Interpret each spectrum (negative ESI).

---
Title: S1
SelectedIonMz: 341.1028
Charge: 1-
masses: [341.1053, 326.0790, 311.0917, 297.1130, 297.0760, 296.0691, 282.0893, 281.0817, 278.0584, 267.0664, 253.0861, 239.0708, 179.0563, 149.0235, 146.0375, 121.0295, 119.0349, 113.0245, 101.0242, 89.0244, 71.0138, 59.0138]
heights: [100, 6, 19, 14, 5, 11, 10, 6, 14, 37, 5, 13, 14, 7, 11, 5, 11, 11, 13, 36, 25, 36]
label: ["C19H17O6- precursor", "C18H14O6-•", "C18H15O5- (CH2O lost)", "C18H17O4- (CO2 lost)", "C17H13O5- (C2H4O lost)", "C17H12O5-•", "C17H14O4-•", "C17H13O4- (C2H4O2 lost)", "C17H10O4-•", "C16H11O4- (C3H6O2 lost)", "C16H13O3- (C3H4O3 lost)", "C15H11O3- (C4H6O3 lost)", null, null, "C9H6O2-•", "C7H5O2-", "C4H7O4-", "C5H5O3-", "C4H5O3-", "C3H5O3-", "C3H3O2-", "C2H3O2-"]
Annotation: Ion formula C19H17O6-; adduct and structure open. Estimated probability 0.99. CE 27.5.

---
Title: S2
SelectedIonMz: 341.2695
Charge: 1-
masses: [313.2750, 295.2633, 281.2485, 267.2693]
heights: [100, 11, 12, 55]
label: ["C19H37O3- (CO lost)", "C19H35O2- (CH2O2 lost)", "C18H33O2- (C2H4O2 lost)", "C18H35O- (C2H2O3 lost)"]
Annotation: Ion formula C20H37O4-; adduct and structure open. Estimated probability 1.00. CE 27.5.

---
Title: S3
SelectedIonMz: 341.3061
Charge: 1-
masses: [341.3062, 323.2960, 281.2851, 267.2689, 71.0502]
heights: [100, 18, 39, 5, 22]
label: ["C21H41O3- precursor", "C21H39O2- (H2O lost)", "C19H37O- (C2H4O2 lost)", "C18H35O- (C3H6O2 lost)", "C4H7O-"]
Annotation: Ion formula C21H41O3-; adduct and structure open. Estimated probability 1.00. CE 27.5.

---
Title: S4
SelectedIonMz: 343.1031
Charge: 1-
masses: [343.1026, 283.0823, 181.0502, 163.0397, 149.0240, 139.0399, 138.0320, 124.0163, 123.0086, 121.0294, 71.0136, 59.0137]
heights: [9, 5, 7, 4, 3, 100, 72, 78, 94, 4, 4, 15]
label: ["C15H19O9- precursor", "C13H15O7- (C2H4O2 lost)", "C9H9O4- (C6H10O5 lost)", "C9H7O3- (C6H12O6 lost)", null, "C7H7O3-", "C7H6O3-•", "C6H4O3-•", null, null, "C3H3O2-", "C2H3O2-"]
Annotation: Ion C15H19O9-, likely [M-H]- of C15H20O9; structure open. Likely class: Organooxygen compounds. Estimated probability 1.00. CE 27.5.
Ranked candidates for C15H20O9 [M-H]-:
COc1cc(OC2OC(COC(C)=O)C(O)C(O)C2O)ccc1O (in silico) 0.08
COc1cc(O)ccc1OC1OC(COC(C)=O)C(O)C(O)C1O (in silico) 0.05
COc1cc(OC2OC(CO)C(O)C(O)C2OC(C)=O)ccc1O (in silico) 0.03
other 0.84

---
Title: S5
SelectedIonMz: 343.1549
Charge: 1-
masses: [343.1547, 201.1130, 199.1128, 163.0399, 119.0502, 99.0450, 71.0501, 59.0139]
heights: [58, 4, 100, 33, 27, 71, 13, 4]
label: ["C20H23O5- precursor", "C10H17O4- (C10H6O lost)", "C14H15O- (C6H8O4 lost)", "C9H7O3- (C11H16O2 lost)", "C8H7O-", "C5H7O2-", "C4H7O-", null]
Annotation: Ion formula C20H23O5-; adduct and structure open. Estimated probability 1.00. CE 27.5.

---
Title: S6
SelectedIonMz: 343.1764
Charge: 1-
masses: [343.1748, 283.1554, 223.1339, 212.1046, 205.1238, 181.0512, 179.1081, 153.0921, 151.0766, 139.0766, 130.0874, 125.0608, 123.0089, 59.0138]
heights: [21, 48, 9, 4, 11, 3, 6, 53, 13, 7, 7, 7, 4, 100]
label: ["C17H27O7- precursor", "C15H23O5- (C2H4O2 lost)", "C13H19O3- (C4H8O4 lost)", null, "C13H17O2- (C4H10O5 lost)", null, "C11H15O2- (C6H12O5 lost)", "C9H13O2- (C8H14O5 lost)", "C9H11O2- (C8H16O5 lost)", "C8H11O2-", null, "C7H9O2-", null, "C2H3O2-"]
Annotation: Ion formula C17H27O7-; adduct and structure open. Estimated probability 0.93. CE 27.5.

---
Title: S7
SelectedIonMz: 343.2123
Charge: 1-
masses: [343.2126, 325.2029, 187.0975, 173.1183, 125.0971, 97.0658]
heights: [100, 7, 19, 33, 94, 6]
label: ["C18H31O6- precursor", "C18H29O5- (H2O lost)", "C9H15O4- (C9H16O2 lost)", "C9H17O3- (C9H14O3 lost)", "C8H13O-", "C6H9O-"]
Annotation: Ion C18H31O6-, likely [M-H]- of C18H32O6; structure open. Estimated probability 0.99. CE 27.5.
Ranked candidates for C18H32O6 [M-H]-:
O=C(O)CCCCCCCCOC(=O)CCCCCCCC(=O)O (in silico) 0.19
other 0.81

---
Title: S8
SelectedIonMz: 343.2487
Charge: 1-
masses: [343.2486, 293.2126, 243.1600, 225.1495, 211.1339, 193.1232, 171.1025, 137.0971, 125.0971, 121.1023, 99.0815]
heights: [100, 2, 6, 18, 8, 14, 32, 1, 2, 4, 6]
label: ["C19H35O5- precursor", "C18H29O3- (CH6O2 lost)", "C13H23O4- (C6H12O lost)", "C13H21O3- (C6H14O2 lost)", "C12H19O3- (C7H16O2 lost)", null, "C9H15O3- (C10H20O2 lost)", "C9H13O-", "C8H13O-", "C9H13-", "C6H11O-"]
Annotation: Ion C19H35O5-, likely [M-H]- of C19H36O5; structure open. Likely class: Fatty Acyls. Estimated probability 0.99. CE 27.5.
Ranked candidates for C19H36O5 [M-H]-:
9,13-dihydroxy-12-methoxyoctadec-10-enoic acid, CCCCCC(O)C(C=CC(O)CCCCCCCC(=O)O)OC 0.30
9,13-dihydroxy-10-methoxyoctadec-11-enoic acid, CCCCCC(O)C=CC(OC)C(O)CCCCCCCC(=O)O 0.05
12,13-dihydroxy-11-methoxy-9-octadecenoic acid, CCCCCC(O)C(O)C(C=CCCCCCCCC(=O)O)OC 0.04
other 0.61

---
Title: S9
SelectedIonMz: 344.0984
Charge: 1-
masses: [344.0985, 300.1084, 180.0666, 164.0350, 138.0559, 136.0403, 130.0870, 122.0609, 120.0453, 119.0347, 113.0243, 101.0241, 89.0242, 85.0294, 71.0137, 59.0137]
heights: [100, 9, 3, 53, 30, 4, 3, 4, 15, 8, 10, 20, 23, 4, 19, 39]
label: ["C14H18NO9- precursor", "C13H18NO7- (CO2 lost)", "C9H10NO3- (C5H8O6 lost)", "C8H6NO3- (C6H12O6 lost)", "C7H8NO2-", "C7H6NO2-", "C6H12NO2-", "C7H8NO-", "C7H6NO-", "C4H7O4-", "C5H5O3-", "C4H5O3-", "C3H5O3-", "C4H5O2-", "C3H3O2-", "C2H3O2-"]
Annotation: Ion C14H18NO9-, likely [M-H]- of C14H19NO9; structure open. Estimated probability 1.00. CE 27.5.
Ranked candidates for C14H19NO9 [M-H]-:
Cc1ncc(COC2OC(CO)C(O)C(O)C2O)c(C(=O)O)c1O (in silico) 0.12
other 0.88

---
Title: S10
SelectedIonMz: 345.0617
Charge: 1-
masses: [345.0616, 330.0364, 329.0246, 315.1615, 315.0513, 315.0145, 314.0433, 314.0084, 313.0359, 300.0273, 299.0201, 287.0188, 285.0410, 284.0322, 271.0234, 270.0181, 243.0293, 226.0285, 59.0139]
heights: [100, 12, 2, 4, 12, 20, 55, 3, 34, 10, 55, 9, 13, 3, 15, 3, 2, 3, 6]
label: ["C17H13O8- precursor", null, null, null, "C16H11O7- (CH2O lost)", null, "C16H10O7-•", null, "C16H9O7- (CH4O lost)", "C15H8O7-•", null, null, "C15H9O6- (C2H4O2 lost)", null, null, null, null, null, "C2H3O2-"]
Annotation: Ion formula C17H13O8-; adduct and structure open. Estimated probability 0.99. CE 27.5.

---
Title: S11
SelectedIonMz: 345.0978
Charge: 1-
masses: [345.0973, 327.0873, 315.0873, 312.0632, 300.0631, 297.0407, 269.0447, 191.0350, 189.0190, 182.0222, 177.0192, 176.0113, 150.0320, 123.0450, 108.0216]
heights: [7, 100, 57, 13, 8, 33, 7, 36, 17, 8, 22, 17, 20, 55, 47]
label: ["C18H17O7- precursor", "C18H15O6- (H2O lost)", "C17H15O6- (CH2O lost)", "C17H12O6-•", null, "C16H9O6- (C2H8O lost)", "C15H9O5- (C3H8O2 lost)", "C10H7O4- (C8H10O3 lost)", null, null, "C9H5O4- (C9H12O3 lost)", null, "C8H6O3-•", "C7H7O2-", "C6H4O2-•"]
Annotation: Ion C18H17O7-, likely [M-H]- of C18H18O7; structure open. Estimated probability 0.98. CE 27.5.
Ranked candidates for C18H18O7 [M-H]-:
COc1cc(C(=O)C(CO)c2cc(C=O)cc(OC)c2O)ccc1O (in silico) 0.13
other 0.87

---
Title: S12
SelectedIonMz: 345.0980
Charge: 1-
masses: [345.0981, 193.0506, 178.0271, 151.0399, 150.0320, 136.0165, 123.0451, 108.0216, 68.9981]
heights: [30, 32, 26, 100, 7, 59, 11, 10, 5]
label: ["C18H17O7- precursor", "C10H9O4- (C8H8O3 lost)", "C9H6O4-•", "C8H7O3- (C10H10O4 lost)", null, "C7H4O3-•", "C7H7O2-", null, "C3HO2-"]
Annotation: Ion formula C18H17O7-; adduct and structure open. Estimated probability 1.00. CE 27.5.

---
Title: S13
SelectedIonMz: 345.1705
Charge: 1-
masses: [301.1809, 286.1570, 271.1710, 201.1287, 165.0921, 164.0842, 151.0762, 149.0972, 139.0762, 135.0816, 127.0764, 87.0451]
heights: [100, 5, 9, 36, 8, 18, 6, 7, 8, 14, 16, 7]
label: ["C19H25O3- (CO2 lost)", null, "C18H23O2- (C2H2O3 lost)", "C14H17O- (C6H8O4 lost)", "C10H13O2- (C10H12O3 lost)", "C10H12O2-•", "C9H11O2- (C11H14O3 lost)", "C10H13O- (C10H12O4 lost)", "C8H11O2-", "C9H11O-", "C7H11O2-", "C4H7O2-"]
Annotation: Ion formula C20H25O5-; adduct and structure open. Estimated probability 1.00. CE 27.5.

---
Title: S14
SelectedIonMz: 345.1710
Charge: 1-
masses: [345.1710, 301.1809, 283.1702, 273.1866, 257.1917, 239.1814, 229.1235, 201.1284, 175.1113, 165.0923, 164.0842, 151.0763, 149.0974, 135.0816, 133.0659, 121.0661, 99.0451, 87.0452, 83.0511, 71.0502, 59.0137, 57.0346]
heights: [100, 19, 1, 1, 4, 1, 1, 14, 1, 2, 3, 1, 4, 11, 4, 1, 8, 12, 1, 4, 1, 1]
label: ["C20H25O5- precursor", "C19H25O3- (CO2 lost)", "C19H23O2- (CH2O3 lost)", "C18H25O2- (C2O3 lost)", "C18H25O- (C2O4 lost)", "C18H23- (C2H2O5 lost)", "C15H17O2- (C5H8O3 lost)", "C14H17O- (C6H8O4 lost)", null, "C10H13O2- (C10H12O3 lost)", "C10H12O2-•", "C9H11O2- (C11H14O3 lost)", "C10H13O- (C10H12O4 lost)", "C9H11O-", "C9H9O-", "C8H9O-", "C5H7O2-", "C4H7O2-", null, "C4H7O-", "C2H3O2-", "C3H5O-"]
Annotation: Ion formula C20H25O5-; adduct and structure open. Estimated probability 1.00. CE 27.5.

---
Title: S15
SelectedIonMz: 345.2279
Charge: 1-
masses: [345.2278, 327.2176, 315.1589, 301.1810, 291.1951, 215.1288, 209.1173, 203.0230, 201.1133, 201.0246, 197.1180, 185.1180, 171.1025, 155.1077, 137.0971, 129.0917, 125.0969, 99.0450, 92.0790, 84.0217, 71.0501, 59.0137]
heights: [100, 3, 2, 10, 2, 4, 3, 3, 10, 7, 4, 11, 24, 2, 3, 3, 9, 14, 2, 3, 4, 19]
label: ["C18H33O6- precursor", "C18H31O5- (H2O lost)", null, null, null, "C11H19O4- (C7H14O2 lost)", null, null, "C10H17O4- (C8H16O2 lost)", null, "C11H17O3- (C7H16O3 lost)", "C10H17O3- (C8H16O3 lost)", "C9H15O3- (C9H18O3 lost)", "C9H15O2- (C9H18O4 lost)", "C9H13O-", "C7H13O2-", "C8H13O-", "C5H7O2-", null, null, "C4H7O-", "C2H3O2-"]
Annotation: Ion C18H33O6-, likely [M-H]- of C18H34O6; structure open. Estimated probability 0.99. CE 27.5.
Ranked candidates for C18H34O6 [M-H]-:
CCCCCC(O)C(O)C1OC1C(O)CCCCCCCC(=O)O 0.22
other 0.78

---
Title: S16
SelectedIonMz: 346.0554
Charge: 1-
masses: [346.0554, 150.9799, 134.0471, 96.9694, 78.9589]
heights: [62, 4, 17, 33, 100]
label: ["C10H13N5O7P- precursor", "C3H4O5P- (C7H9N5O2 lost)", "C5H4N5-", "H2O4P-", "O3P-"]
Annotation: C10H14N5O7P, seen as [M-H]-. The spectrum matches adenosine 5'-monophosphate, Nc1ncnc2c1ncn2C1OC(COP(=O)(O)O)C(O)C1O (MSI level 2). The isomer 2'-Deoxyguanosine 5'-monophosphate (Nc1nc(=O)c2ncn(C3CC(O)C(COP(=O)(O)O)O3)c2[nH]1) fits about as well. CE 27.5.

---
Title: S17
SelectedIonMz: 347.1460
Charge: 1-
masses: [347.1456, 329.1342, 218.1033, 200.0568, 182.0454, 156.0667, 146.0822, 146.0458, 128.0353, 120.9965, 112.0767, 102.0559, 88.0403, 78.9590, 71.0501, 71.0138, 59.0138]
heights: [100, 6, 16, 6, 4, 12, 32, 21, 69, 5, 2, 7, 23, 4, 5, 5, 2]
label: ["C14H23N2O8- precursor", "C14H21N2O7- (H2O lost)", "C9H16NO5- (C5H7NO3 lost)", "C8H10NO5- (C6H13NO3 lost)", "C8H8NO4- (C6H15NO4 lost)", "C7H10NO3- (C7H13NO5 lost)", "C6H12NO3-", "C5H8NO4-", "C5H6NO3-", null, null, "C4H8NO2-", "C3H6NO2-", null, "C4H7O-", "C3H3O2-", null]
Annotation: Tentative composition C14H23N2O8-. Estimated probability 0.87. CE 27.5.

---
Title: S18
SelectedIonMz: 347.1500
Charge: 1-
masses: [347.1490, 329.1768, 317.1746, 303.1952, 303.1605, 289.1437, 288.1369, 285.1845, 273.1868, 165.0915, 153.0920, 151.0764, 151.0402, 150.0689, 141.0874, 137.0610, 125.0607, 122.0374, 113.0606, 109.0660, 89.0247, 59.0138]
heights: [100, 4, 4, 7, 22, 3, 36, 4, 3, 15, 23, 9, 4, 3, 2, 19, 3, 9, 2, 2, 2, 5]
label: ["C19H23O6- precursor", null, null, null, "C18H23O4- (CO2 lost)", "C17H21O4- (C2H2O2 lost)", "C17H20O4-•", null, null, "C10H13O2- (C9H10O4 lost)", "C9H13O2- (C10H10O4 lost)", "C9H11O2- (C10H12O4 lost)", "C8H7O3- (C11H16O3 lost)", null, null, "C8H9O2-", "C7H9O2-", "C7H6O2-•", "C6H9O2-", "C7H9O-", "C3H5O3-", "C2H3O2-"]
Annotation: Tentative composition C19H23O6-. Estimated probability 0.80. CE 27.5.
Ranked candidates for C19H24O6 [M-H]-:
Neocosmosin C, COc1cc(O)c2c(c1)CC(=O)CCCC(=O)CCCC(C)OC2=O 0.14
Dechlorogreensporone D, COc1cc(O)cc2c1C(=O)OC(C)CCC(O)CCC=CC(=O)C2 0.05
other 0.81

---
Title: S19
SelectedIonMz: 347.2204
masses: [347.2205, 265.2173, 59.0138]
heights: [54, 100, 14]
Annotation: No annotation. CE 27.5.

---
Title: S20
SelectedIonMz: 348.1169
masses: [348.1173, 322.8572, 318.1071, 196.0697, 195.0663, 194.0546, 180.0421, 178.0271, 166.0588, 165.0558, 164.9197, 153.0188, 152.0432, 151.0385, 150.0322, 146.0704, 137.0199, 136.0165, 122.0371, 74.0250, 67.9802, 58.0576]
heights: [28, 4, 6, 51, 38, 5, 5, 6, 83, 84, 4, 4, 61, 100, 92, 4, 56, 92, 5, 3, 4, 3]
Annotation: No confident match or formula. CE 27.5.

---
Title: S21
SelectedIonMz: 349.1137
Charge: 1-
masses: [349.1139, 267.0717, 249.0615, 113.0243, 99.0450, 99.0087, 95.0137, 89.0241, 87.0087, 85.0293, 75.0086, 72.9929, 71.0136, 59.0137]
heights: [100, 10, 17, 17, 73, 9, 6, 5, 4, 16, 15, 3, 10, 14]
label: ["C14H21O10- precursor", "C9H15O9- (C5H6O lost)", "C9H13O8- (C5H8O2 lost)", "C5H5O3-", "C5H7O2-", "C4H3O3-", "C5H3O2-", "C3H5O3-", "C3H3O3-", "C4H5O2-", "C2H3O3-", "C2HO3-", "C3H3O2-", "C2H3O2-"]
Annotation: Ion formula C14H21O10-; adduct and structure open. Estimated probability 1.00. CE 27.5.

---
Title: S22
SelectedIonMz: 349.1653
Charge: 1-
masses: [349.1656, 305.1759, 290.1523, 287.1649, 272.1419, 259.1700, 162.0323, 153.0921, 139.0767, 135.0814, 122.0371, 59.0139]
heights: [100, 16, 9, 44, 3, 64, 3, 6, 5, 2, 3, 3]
label: ["C19H25O6- precursor", "C18H25O4- (CO2 lost)", "C17H22O4-•", "C18H23O3- (CH2O3 lost)", null, "C17H23O2- (C2H2O4 lost)", null, "C9H13O2- (C10H12O4 lost)", "C8H11O2-", null, null, "C2H3O2-"]
Annotation: Ion C19H25O6-, likely [M-H]- of C19H26O6; structure open. Estimated probability 0.96. CE 27.5.

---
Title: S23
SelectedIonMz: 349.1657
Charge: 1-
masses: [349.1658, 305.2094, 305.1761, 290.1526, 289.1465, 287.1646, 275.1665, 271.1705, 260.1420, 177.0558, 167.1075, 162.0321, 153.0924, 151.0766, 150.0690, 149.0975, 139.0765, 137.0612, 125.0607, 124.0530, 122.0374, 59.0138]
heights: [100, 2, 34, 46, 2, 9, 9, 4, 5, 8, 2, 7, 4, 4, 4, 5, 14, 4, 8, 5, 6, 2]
label: ["C19H25O6- precursor", null, "C18H25O4- (CO2 lost)", "C17H22O4-•", null, "C18H23O3- (CH2O3 lost)", "C17H23O3- (C2H2O3 lost)", "C18H23O2- (CH2O4 lost)", "C16H20O3-•", "C10H9O3- (C9H16O3 lost)", "C10H15O2- (C9H10O4 lost)", "C9H6O3-•", "C9H13O2- (C10H12O4 lost)", "C9H11O2- (C10H14O4 lost)", null, "C10H13O-", "C8H11O2-", "C8H9O2-", "C7H9O2-", "C7H8O2-•", "C7H6O2-•", "C2H3O2-"]
Annotation: Ion C19H25O6-, likely [M-H]- of C19H26O6; structure open. Estimated probability 0.98. CE 27.5.

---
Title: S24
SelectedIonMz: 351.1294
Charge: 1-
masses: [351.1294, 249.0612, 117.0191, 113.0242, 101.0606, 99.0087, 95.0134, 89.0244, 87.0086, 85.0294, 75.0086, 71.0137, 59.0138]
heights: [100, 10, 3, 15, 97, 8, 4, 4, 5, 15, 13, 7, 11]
label: ["C14H23O10- precursor", "C9H13O8- (C5H10O2 lost)", null, "C5H5O3-", "C5H9O2-", "C4H3O3-", "C5H3O2-", null, "C3H3O3-", "C4H5O2-", "C2H3O3-", "C3H3O2-", "C2H3O2-"]
Annotation: Ion C14H23O10-, likely [M-H]- of C14H24O10; structure open. Estimated probability 0.99. CE 27.5.

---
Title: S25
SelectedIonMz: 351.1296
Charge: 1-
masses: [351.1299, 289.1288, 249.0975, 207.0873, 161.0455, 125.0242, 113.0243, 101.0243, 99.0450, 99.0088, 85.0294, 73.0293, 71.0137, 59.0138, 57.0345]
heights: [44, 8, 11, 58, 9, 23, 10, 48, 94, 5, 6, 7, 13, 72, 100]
label: ["C14H23O10- precursor", "C13H21O7- (CH2O3 lost)", "C10H17O7- (C4H6O3 lost)", "C8H15O6- (C6H8O4 lost)", "C6H9O5- (C8H14O5 lost)", "C6H5O3-", "C5H5O3-", "C4H5O3-", "C5H7O2-", "C4H3O3-", "C4H5O2-", "C3H5O2-", "C3H3O2-", "C2H3O2-", "C3H5O-"]
Annotation: Ion formula C14H23O10-; adduct and structure open. Estimated probability 1.00. CE 27.5.

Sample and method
Source given for the study: Oryza sativa
Acquired on: Q Exactive
Project: Reference metabolome of Oryza sativa, several tissues, redundant spectra removed
